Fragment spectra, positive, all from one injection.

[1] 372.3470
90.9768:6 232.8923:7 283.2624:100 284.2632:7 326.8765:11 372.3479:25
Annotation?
Ion formula C22H46NO3+; adduct and structure open. Confidence 0.98. Retention time: 14.0 min.
Peaks:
372.3479 C22H46NO3+ (precursor)
283.2624 C18H35O2+ (loss of C4H11NO)

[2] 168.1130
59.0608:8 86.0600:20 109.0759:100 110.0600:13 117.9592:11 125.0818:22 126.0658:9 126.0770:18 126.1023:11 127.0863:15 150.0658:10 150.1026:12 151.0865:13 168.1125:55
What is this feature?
Ion C8H14N3O+, likely [M+H]+ of C8H13N3O; structure open. Confidence 0.85. Retention time: 13.9 min.
Peaks:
168.1125 C8H14N3O+ (precursor)
151.0865 C8H11N2O+ (loss of NH3)
150.1026 C8H12N3+ (loss of H2O)
127.0863 C6H11N2O+ (loss of C2H3N)
126.1023 C6H12N3+ (loss of C2H2O)
126.0658 C5H8N3O+ (loss of C3H6)
110.0600 C6H8NO+ (loss of C2H6N2)
109.0759 C6H9N2+ (loss of C2H5NO)
86.0600 C4H8NO+ (loss of C4H6N2)
59.0608 C2H7N2+ (loss of C6H7NO)

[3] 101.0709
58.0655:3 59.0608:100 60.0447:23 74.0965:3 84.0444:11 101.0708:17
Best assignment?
Ion C4H9N2O+, likely [M+H]+ of C4H8N2O; structure open. Likely class: Carboxylic acids and derivatives. Confidence 0.82. Retention time: 13.8 min.
Ranked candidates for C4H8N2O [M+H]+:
N-(1-aminoethylidene)acetamide, CC(=O)N=C(C)N (0.20)
N-(methyliminomethyl)acetamide, CN=CNC(C)=O (0.05)
other (0.75)
Peaks:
101.0708 C4H9N2O+ (precursor)
84.0444 C4H6NO+ (loss of NH3)
60.0447 C2H6NO+ (loss of C2H3N)
59.0608 C2H7N2+ (loss of C2H2O)

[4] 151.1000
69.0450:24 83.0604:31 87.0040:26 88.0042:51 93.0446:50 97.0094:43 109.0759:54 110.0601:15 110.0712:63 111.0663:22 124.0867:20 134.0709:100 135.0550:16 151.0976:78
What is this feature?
Ion formula C7H11N4+; adduct and structure open. Confidence 0.92. Retention time: 13.9 min.
Peaks:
151.0976 C7H11N4+ (precursor)
134.0709 C7H8N3+ (loss of NH3)
124.0867 C6H10N3+ (loss of HCN)
111.0663 C4H7N4+ (loss of C3H4)
110.0712 C5H8N3+ (loss of C2H3N)
109.0759 C6H9N2+ (loss of CH2N2)
93.0446 C5H5N2+ (loss of C2H6N2)
83.0604 C4H7N2+ (loss of C3H4N2)
69.0450 C3H5N2+ (loss of C4H6N2)

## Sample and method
Acquired on: Q Exactive
Sample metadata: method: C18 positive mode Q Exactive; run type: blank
Dataset: ONR Primary - Human-Plasma
MassIVE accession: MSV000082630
